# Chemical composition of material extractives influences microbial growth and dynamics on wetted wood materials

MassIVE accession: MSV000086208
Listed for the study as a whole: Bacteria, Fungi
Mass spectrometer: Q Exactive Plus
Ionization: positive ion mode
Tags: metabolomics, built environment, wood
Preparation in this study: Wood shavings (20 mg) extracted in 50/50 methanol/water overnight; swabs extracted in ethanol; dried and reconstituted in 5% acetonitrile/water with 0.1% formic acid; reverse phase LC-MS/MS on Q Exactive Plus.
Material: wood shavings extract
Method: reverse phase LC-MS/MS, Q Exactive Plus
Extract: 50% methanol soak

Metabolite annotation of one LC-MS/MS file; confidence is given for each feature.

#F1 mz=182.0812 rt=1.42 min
strong (>30%): 113.9635 123.0439 [C7H7O2+ (C2H5NO lost)] 136.0755 [C8H10NO+ tyrosine immonium] 165.0544 [C9H9O3+ (NH3 lost)]
medium (5-30%): 72.9370 95.0489 [C6H7O+ (*c1ccc(O)cc1)] 97.9686 119.0490 [C8H7O+ (CH5NO2 lost)] 137.0791 141.9584 147.0438 [C9H7O2+ (H2O + NH3 lost)] 182.0808 [C9H12NO3+ (precursor)]
weak (<5%): 56.9425 91.0540 [C7H7+ benzyl/tropylium] 105.0332 127.9791 164.0701 166.0579
Result: Best structure, with high confidence: Tyrosine, NC(Cc1ccc(O)cc1)C(=O)O (C9H11NO3, [M+H]+). Class: Carboxylic acids and derivatives. (p = 0.92).
Possible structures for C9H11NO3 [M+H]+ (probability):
Tyrosine, NC(Cc1ccc(O)cc1)C(=O)O, p=0.92
none of these, p=0.08

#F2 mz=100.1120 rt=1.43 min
strong (>30%): 55.0545 [C4H7+ (C2H7N lost)] 56.9650 83.0491 83.0854 [C6H11+ (NH3 lost)] 100.1120 [C6H14N+ (precursor)]
medium (5-30%): 59.0493 59.0606 61.0074 70.0126 78.9988 79.0178 81.0699 84.0888 88.0041
weak (<5%): 53.0388 [C4H5+ (C2H9N lost)] 72.0443 82.0730 89.0018
Result: The ion is C6H14N+. Class: Organonitrogen compounds. (p = 0.99)

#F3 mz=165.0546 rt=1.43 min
strong (>30%): 69.0334 [C4H5O+ (C5H4O2 lost)] 73.0647 119.0491 [C8H7O+ (CH2O2 lost)] 123.0439 [C7H7O2+ (C2H2O lost)] 147.0440 [C9H7O2+ (H2O lost)]
medium (5-30%): 59.0494 71.0490 72.9369 73.0282 [C3H5O2+ (C6H4O lost)] 83.0488 [C5H7O+ (C4H2O2 lost)] 85.0284 [C4H5O2+ (C5H4O lost)] 87.0441 91.0540 [C7H7+ (C2H2O3 lost)] 95.0492 [C6H7O+ (C3H2O2 lost)] 101.0597 118.9427 124.9562 142.9667
Result: The ion is C9H9O3+. (p = 1.00)

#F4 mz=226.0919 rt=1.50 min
strong (>30%): 85.0282 [C4H5O2+] 96.0442 97.0282 [C5H5O2+] 99.9691 113.9633 137.0595 143.9586
medium (5-30%): 69.0333 [C4H5O+] 71.0126 [C3H3O2+] 71.0490 [C4H7O+] 99.0075 [C4H3O3+] 99.0437 [C5H7O2+] 111.0441 [C6H7O2+] 113.0234 [C5H5O3+] 117.9795 131.0337 [C5H7O4+ (C2H9NO3 lost)] 167.0705 173.0434 [C7H9O5+ (2 H2O + NH3 lost)]
Result: The ion is C7H16NO7+. (p = 0.98)

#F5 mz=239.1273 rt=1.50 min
strong (>30%): 105.0334 [C7H5O+] 136.0757 163.0755 [C10H11O2+ (C3H8O2 lost)]
medium (5-30%): 59.0494 [C3H7O+] 99.0440 [C5H7O2+]
weak (<5%): 85.0281 86.0965 91.0542 [C7H7+] 95.0854 [C7H11+] 103.0756 106.0365 119.0857 127.0387 162.9703 164.0791 164.1088 221.0842 222.0545
Result: C13H19O4+; most likely C13H18O4 as [M+H]+. No structure assigned. (p = 0.95).
Possible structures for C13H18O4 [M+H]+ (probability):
2-[2-(2-methoxyethoxy)ethoxy]-1-phenylethanone, COCCOCCOCC(=O)c1ccccc1, p=0.14
1-(2-hydroxypropoxy)propan-2-yl benzoate, CC(O)COCC(C)OC(=O)c1ccccc1, p=0.09
none of these, p=0.77

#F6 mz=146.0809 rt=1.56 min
strong (>30%): 74.0599 [C3H8NO+ (C3H4O2 lost)] 100.0755 [C5H10NO+ (CH2O2 lost)] 128.9505 146.0809 [C6H12NO3+ (precursor)]
medium (5-30%): 59.0491 [C3H7O+ (C3H5NO2 lost)] 69.0332 [C4H5O+ (C2H7NO2 lost)] 71.0489 [C4H7O+ (C2H5NO2 lost)] 73.0645 [C4H9O+ (C2H3NO2 lost)] 82.0648 [C5H8N+ (CH2O2 + H2O lost)] 83.0489 [C5H7O+ (CH5NO2 lost)] 85.0283 [C4H5O2+ (C2H7NO lost)] 96.9609 101.0595 [C5H9O2+ (CH3NO lost)] 110.0084 113.9634 119.0490 124.0147 128.0702 [C6H10NO2+ (H2O lost)]
Result: C6H12NO3+; most likely C6H11NO3 as [M+H]+. No structure assigned. Class: Carboxylic acids and derivatives. (p = 0.90)

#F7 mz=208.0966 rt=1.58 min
strong (>30%): 208.0965 [C11H14NO3+ (precursor)]
medium (5-30%): 59.0493 [C3H7O+] 73.0647 [C4H9O+] 74.0597 [C3H8NO+] 81.0694 [C6H9+] 84.9595 95.0854 [C7H11+] 101.0594 [C5H9O2+] 109.1010 [C8H13+ (C3HNO3 lost)] 137.0959 [C9H13O+ (C2HNO2 lost)] 144.9579 149.0593 [C9H9O2+ (C2H5NO lost)] 191.0698 [C11H11O3+ (NH3 lost)]
weak (<5%): 119.0854 [C9H11+ (C2H3NO3 lost)] 151.0748 [C9H11O2+ (C2H3NO lost)] 155.1064 177.0544 [C10H9O3+ (CH5N lost)] 190.9870
Result: The ion is C11H14NO3+. (p = 1.00).
Possible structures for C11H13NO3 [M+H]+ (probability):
Hydrastinine, CN1CCc2cc3c(cc2C1O)OCO3, p=0.16
none of these, p=0.84

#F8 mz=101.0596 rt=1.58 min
strong (>30%): 55.0545 [C4H7+ (CH2O2 lost)] 56.9650 59.0493 [C3H7O+ (C2H2O lost)] 83.0490 [C5H7O+ (H2O lost)] 83.0854 85.0283 [C4H5O2+ (CH4 lost)] 101.0597 [C5H9O2+ (precursor)]
medium (5-30%): 53.0389 [C4H5+ (CH4O2 lost)] 56.0496 58.0652 59.0606 60.0445 61.0074 70.0124 74.0600 74.0964 79.0177 84.0442
Result: C5H9O2+; most likely C5H8O2 as [M+H]+. No structure assigned. (p = 0.96).
Possible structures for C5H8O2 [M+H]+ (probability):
Acetylacetone, CC(=O)CC(C)=O, p=0.25
4-Oxopentanal, CC(=O)CCC=O, p=0.11
Glutaraldehyde, O=CCCCC=O, p=0.07
5-valerolactone, O=C1CCCCO1, p=0.06
none of these, p=0.51

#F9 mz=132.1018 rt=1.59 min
strong (>30%): 86.0962 [C5H12N+ (CH2O2 lost)]
medium (5-30%): 72.9370 75.0260 87.0994 113.9635
weak (<5%): 69.0334 69.0699 73.0646 [C4H9O+ (C2H5NO lost)] 85.0281 86.0598 87.0440 88.0042 89.0017 90.9475 105.0697 115.9638 117.9592 132.1016 [C6H14NO2+ (precursor)]
Result: C6H14NO2+; most likely C6H13NO2 as [M+H]+. No structure assigned. Class: Carboxylic acids and derivatives. (p = 0.98).
Possible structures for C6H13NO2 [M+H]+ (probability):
Leucine, CC(C)CC(N)C(=O)O, p=0.25
Isoleucine, CCC(C)C(N)C(=O)O, p=0.11
Norleucine, CCCCC(N)C(=O)O, p=0.03
none of these, p=0.61

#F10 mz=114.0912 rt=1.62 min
strong (>30%): 114.0912 [C6H12NO+ (precursor)]
medium (5-30%): 69.0698 [C5H9+ (CH3NO lost)] 72.9371 74.0599 [C3H8NO+ (C3H4 lost)] 79.0541 [C6H7+ (H2O + NH3 lost)] 97.0648 [C6H9O+ (NH3 lost)]
weak (<5%): 55.0180 56.9648 57.0335 [C3H5O+ (C3H7N lost)] 67.0542 [C5H7+ (CH5NO lost)] 68.0493 [C4H6N+ (C2H6O lost)] 69.0334 [C4H5O+ (C2H7N lost)] 71.0488 72.0808 73.0647 [C4H9O+ (C2H3N lost)] 86.0598 [C4H8NO+ (C2H4 lost)] 96.0806 [C6H10N+ (H2O lost)] 97.0283
Result: The ion is C6H12NO+. (p = 1.00)

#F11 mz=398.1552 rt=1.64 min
strong (>30%): 60.0446 [C2H6NO+] 126.0548 [C6H8NO2+] 136.0753 [C8H10NO+] 154.0498 [C7H8NO3+] 165.0543 [C9H9O3+] 171.0766 [C7H11N2O3+] 189.0868 [C7H13N2O4+]
medium (5-30%): 98.0599 [C5H8NO+] 99.0445 [C5H7O2+] 105.0655 [C3H9N2O2+] 144.0644 [C6H10NO3+] 155.8581 181.0616 [C8H9N2O3+] 182.0814 [C9H12NO3+] 217.0816 [C8H13N2O5+] 247.1081 [C13H15N2O3+]
weak (<5%): 75.9165
Result: C17H24N3O8+; most likely C17H23N3O8 as [M+H]+. No structure assigned. (p = 0.95).
Possible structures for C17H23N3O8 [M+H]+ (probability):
Ser-Glu-Tyr, NC(CO)C(=O)NC(CCC(=O)O)C(=O)NC(Cc1ccc(O)cc1)C(=O)O, p=0.49
none of these, p=0.51

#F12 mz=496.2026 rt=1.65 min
strong (>30%): 71.0491 [C4H7O+] 85.0283 [C4H5O2+] 135.0438 [C8H7O2+] 153.0544 [C8H9O3+]
medium (5-30%): 57.0335 [C3H5O+] 83.0489 [C5H7O+] 97.0281 [C5H5O2+] 107.0489 [C7H7O+] 111.0440 [C6H7O2+] 127.0386 [C6H7O3+] 129.0548 [C6H9O3+] 137.0599 [C8H9O2+] 167.0702 [C9H11O3+]
weak (<5%): 69.0334 [C4H5O+] 75.0438 [C3H7O2+] 149.0592 [C9H9O2+] 154.0586 165.0542 [C9H9O3+]
Result: C20H34NO13+; most likely C20H30O13 as [M+NH4]+. No structure assigned. Class: Organooxygen compounds. (p = 0.99)

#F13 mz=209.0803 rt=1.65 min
strong (>30%): 59.0493 [C3H7O+] 73.0645 [C4H9O+] 74.0599 81.0697 [C6H9+] 84.9597 93.0696 [C7H9+] 95.0854 [C7H11+] 109.1008 [C8H13+ (C3O4 lost)] 121.0644 [C8H9O+ (C3H4O3 lost)] 131.0491 [C9H7O+ (C2H6O3 lost)] 137.0961 [C9H13O+ (C2O3 lost)] 144.9581 149.0596 [C9H9O2+ (C2H4O2 lost)] 167.0698 [C9H11O3+ (C2H2O lost)] 177.0536 [C10H9O3+ (CH4O lost)] 190.9873 191.0698 [C11H11O3+ (H2O lost)] 209.0808 [C11H13O4+ (precursor)]
Result: The ion is C11H13O4+. (p = 1.00).
Possible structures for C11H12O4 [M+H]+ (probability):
Sinapaldehyde, COc1cc(C=CC=O)cc(OC)c1O, p=0.45
none of these, p=0.55

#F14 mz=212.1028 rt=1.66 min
strong (>30%): 149.0597 153.0545 [C8H9O3+ (CH5N3 lost)] 195.0766 [C9H11N2O3+ (NH3 lost)]
medium (5-30%): 81.0333 [C5H5O+] 105.0332 [C7H5O+] 125.0600 [C7H9O2+ (C2H5N3O lost)] 125.0707 [C6H9N2O+ (C3H5NO2 lost)] 131.0336 163.0385 166.0855 196.0795
weak (<5%): 81.0696 84.9594 89.0593 95.0854 103.0386 113.9637 150.0631
Result: The ion is C9H14N3O3+. (p = 0.99)

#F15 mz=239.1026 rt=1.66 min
strong (>30%): 105.0333 [C7H5O+] 136.0755 [C8H10NO+] 163.0749 [C10H11O2+ (CH4N2O2 lost)]
medium (5-30%): 59.0493 [C3H7O+] 70.0650 [C4H8N+] 84.0442 [C4H6NO+] 85.0284 [C4H5O2+] 91.0541 [C7H7+] 101.0597 [C5H9O2+] 140.0340 [C6H6NO3+ (C5H9NO lost)] 164.0792 165.0545 [C9H9O3+ (C2H6N2O lost)] 182.0807 [C9H12NO3+ (C2H3NO lost)] 193.0968 [C10H13N2O2+ (CH2O2 lost)]
weak (<5%): 97.0287 [C5H5O2+] 119.0494 [C8H7O+] 123.0440 [C7H7O2+] 221.0831
Result: C11H15N2O4+; most likely C11H14N2O4 as [M+H]+. No structure assigned. Class: Carboxylic acids and derivatives. (p = 0.87).
Possible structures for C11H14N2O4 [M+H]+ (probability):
Gly-Tyr, NCC(=O)NC(Cc1ccc(O)cc1)C(=O)O, p=0.11
none of these, p=0.89

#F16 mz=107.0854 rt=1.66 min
strong (>30%): 79.0540 [C6H7+ (C2H4 lost)] 91.0540 [C7H7+ (CH4 lost)] 105.0696 107.0853 [C8H11+ (precursor)]
medium (5-30%): 56.9648 74.0600 89.0595 93.0571
weak (<5%): 73.0968 75.8847 77.0383 [C6H5+ (C2H6 lost)] 82.0368 95.0488
Result: The ion is C8H11+. (p = 1.00).
Possible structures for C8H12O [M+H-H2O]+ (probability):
2,5-dimethylcyclohexa-2,4-dien-1-ol, CC1=CC=C(C)C(O)C1, p=0.07
1,5-dimethylcyclohexa-2,4-dien-1-ol, CC1=CC=CC(C)(O)C1, p=0.06
1,4-dimethylcyclohexa-2,4-dien-1-ol, CC1=CCC(C)(O)C=C1, p=0.05
none of these, p=0.82

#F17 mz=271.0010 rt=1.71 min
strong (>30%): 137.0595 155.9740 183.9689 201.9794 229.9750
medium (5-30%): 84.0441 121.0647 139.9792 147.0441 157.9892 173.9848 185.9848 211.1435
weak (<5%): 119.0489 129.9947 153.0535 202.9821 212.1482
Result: Unassigned.

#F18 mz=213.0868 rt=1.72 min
strong (>30%): 125.0708 [C6H9N2O+ (C3H4O3 lost)] 195.0763 [C9H11N2O3+ (H2O lost)]
medium (5-30%): 73.0282 [C3H5O2+] 81.0333 [C5H5O+] 84.9595 89.0594 [C4H9O2+] 131.0336 [C5H7O4+ (C4H6N2 lost)] 133.0644 133.0860 149.0598 153.0544 [C8H9O3+ (CH4N2O lost)] 163.0393 195.1226 196.0798
weak (<5%): 84.0443 [C4H6NO+] 103.0388 137.0595 [C8H9O2+ (CH4N2O2 lost)] 166.0863
Result: C9H13N2O4+; most likely C9H12N2O4 as [M+H]+. No structure assigned. (p = 0.85)

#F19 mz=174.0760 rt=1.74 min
strong (>30%): 84.0443 [C4H6NO+ (C3H6O3 lost)] 128.0703 [C6H10NO2+ (CH2O2 lost)] 156.0652 [C7H10NO3+ (H2O lost)] 174.0766 [C7H12NO4+ (precursor)]
medium (5-30%): 67.0540 [C5H7+] 69.0335 [C4H5O+] 82.0649 [C5H8N+ (C2H4O4 lost)] 83.0489 [C5H7O+ (C2H5NO3 lost)] 97.0282 [C5H5O2+ (C2H7NO2 lost)] 109.1011 110.0598 [C6H8NO+ (CH2O2 + H2O lost)] 111.0439 [C6H7O2+ (CH5NO2 lost)] 127.0387 [C6H7O3+ (CH5NO lost)] 132.0027 132.9581 139.0386 [C7H7O3+ (H2O + NH3 lost)] 155.9740 157.0689
Result: C7H12NO4+; most likely C7H11NO4 as [M+H]+. No structure assigned. (p = 0.83)

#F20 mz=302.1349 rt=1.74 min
strong (>30%): 70.0652 [C4H8N+] 116.0703 [C5H10NO2+] 137.0596 [C8H9O2+] 140.0341 [C6H6NO3+] 173.0918 [C7H13N2O3+]
medium (5-30%): 84.0442 [C4H6NO+] 130.0497 [C5H8NO3+] 155.0814 [C7H11N2O2+] 155.9738 187.0714 [C7H11N2O4+] 239.1027 [C11H15N2O4+ (CH5NO2 lost)]
weak (<5%): 62.8995 66.9271 84.0171 127.0869 [C6H11N2O+] 258.1132 276.8834 284.1274
Result: C12H20N3O6+; most likely C12H19N3O6 as [M+H]+. No structure assigned. Class: Carboxylic acids and derivatives. (p = 0.95).
Possible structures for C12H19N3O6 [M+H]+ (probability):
NC(CCC(=O)NCC(=O)N1CCCC1C(=O)O)C(=O)O (in silico), p=0.22
none of these, p=0.78

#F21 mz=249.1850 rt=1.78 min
strong (>30%): 161.0958 [C11H13O+ (C5H12O lost)]
medium (5-30%): 118.0775 140.0339 160.1246 162.0985 176.1192
weak (<5%): 84.0442 114.0909 117.0699 122.0234 133.0645 133.1008 141.0378 150.0677 193.1205 203.9543 221.9645 231.9608
Result: The ion is C16H25O2+. May be an in-source fragment. (p = 0.98)

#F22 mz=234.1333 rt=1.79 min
strong (>30%): 155.0700 [C8H11O3+ (C2H9NO2 lost)] 173.0807 [C8H13O4+ (C2H7NO lost)] 217.1068 [C10H17O5+ (NH3 lost)]
medium (5-30%): 83.0490 [C5H7O+] 84.0442 100.1119 101.0595 [C5H9O2+] 111.0442 [C6H7O2+] 130.0496 144.9948 163.0047 189.0207 199.0969 [C10H15O4+ (H2O + NH3 lost)] 207.0317 217.1957 218.1098 219.0532
weak (<5%): 193.9300
Result: The ion is C10H20NO5+. (p = 1.00)

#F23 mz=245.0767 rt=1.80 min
strong (>30%): 84.0443 [C4H6NO+] 88.0392 [C3H6NO2+] 134.0446 [C4H8NO4+]
medium (5-30%): 74.0236 [C2H4NO2+] 116.0341 [C4H6NO3+] 139.0502 [C6H7N2O2+] 181.0607 [C8H9N2O3+ (CH2O2 + H2O lost)] 181.0969 199.0714 [C8H11N2O4+ (CH2O2 lost)] 227.0662 [C9H11N2O5+ (H2O lost)]
weak (<5%): 70.0285 85.0476 135.0476 155.0812 [C7H11N2O2+ (C2H2O4 lost)] 158.9737 182.0446 [C8H8NO4+ (CH5NO2 lost)] 209.0554 245.0771 [C9H13N2O6+ (precursor)]
Result: The ion is C9H13N2O6+. (p = 1.00)

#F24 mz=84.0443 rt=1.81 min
strong (>30%): 84.0443 [C4H6NO+ (precursor)]
medium (5-30%): 55.0544 56.0497 [C3H6N+ (CO lost)]
weak (<5%): 52.9712 53.0023 [C3HO+ (CH5N lost)] 56.9649 57.0334 [C3H5O+ (HCN lost)] 67.0167 [C4H3O+ (NH3 lost)] 67.0541 80.0410
Result: The ion is C4H6NO+. May be an in-source fragment. (p = 0.99)

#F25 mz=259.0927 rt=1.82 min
strong (>30%): 84.0443 [C4H6NO+] 130.0497 [C5H8NO3+] 242.1177
medium (5-30%): 148.0601 [C5H10NO4+] 200.9462
weak (<5%): 107.0490 111.0437 125.0590 135.0440 137.0598 149.0594 167.0698 [C9H11O3+ (CH4N2O3 lost)] 167.0827 173.0483 197.9838 214.0878 219.0529 241.0808
Result: The ion is C10H15N2O6+. Class: Carboxylic acids and derivatives. (p = 1.00)

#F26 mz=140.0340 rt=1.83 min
strong (>30%): 112.0392 [C5H6NO2+ (CO lost)] 122.0235 [C6H4NO2+ (H2O lost)] 140.0340 [C6H6NO3+ (precursor)]
medium (5-30%): 94.0286 [C5H4NO+ (CH2O2 lost)]
weak (<5%): 84.0443 95.0854 98.9612 113.0425 123.0269
Result: The ion is C6H6NO3+. (p = 1.00)

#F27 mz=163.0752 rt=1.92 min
strong (>30%): 105.0335 [C7H5O+ (C3H6O lost)] 145.0647 [C10H9O+ (H2O lost)] 163.0752 [C10H11O2+ (precursor)]
medium (5-30%): 55.0544 [C4H7+] 55.9346 57.0701 81.0695 [C6H9+ (C4H2O2 lost)] 84.9597 85.0282 [C4H5O2+ (C6H6 lost)] 89.0596 99.0440 [C5H7O2+ (C5H4 lost)] 100.9567 101.9646 117.0699 [C9H9+ (CH2O2 lost)] 119.9753 121.0648 [C8H9O+ (C2H2O lost)] 131.0492 [C9H7O+ (CH4O lost)] 146.0679
Result: The ion is C10H11O2+. May be an in-source fragment. (p = 1.00)

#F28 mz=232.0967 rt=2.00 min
strong (>30%): 232.0969 [C13H14NO3+ (precursor)]
medium (5-30%): 97.0281 [C5H5O2+] 100.0755 [C5H10NO+] 168.0654 [C8H10NO3+ (C5H4 lost)] 184.0968 214.0701 217.0738
weak (<5%): 85.0282 [C4H5O2+] 95.0486 [C6H7O+] 108.0443 [C6H6NO+] 112.0758 [C6H10NO+] 126.0551 [C6H8NO2+] 137.0599 [C8H9O2+ (C5H5NO lost)] 160.9747 186.0761 195.9114 196.0967 214.1077
Result: Best ion formula, uncertain: C13H14NO3+. (p = 0.78)

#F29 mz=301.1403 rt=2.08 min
strong (>30%): 70.0651 [C4H8N+] 116.0705 [C5H10NO2+]
medium (5-30%): 84.0438 [C4H6NO+] 137.0597 [C8H9O2+] 163.0391 [C9H7O3+] 173.0918 [C7H13N2O3+] 260.0303 269.2771 296.3713
Result: C13H21N2O6+; most likely C13H20N2O6 as [M+H]+. No structure assigned. Class: Carboxylic acids and derivatives. (p = 0.94).
Possible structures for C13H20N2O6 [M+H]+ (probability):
CCC(C)C(NC(=O)C(=O)O)C(=O)N1CCCC1C(=O)O (in silico), p=0.07
CC(C)CC(NC(=O)C(=O)O)C(=O)N1CCCC1C(=O)O (in silico), p=0.04
none of these, p=0.89
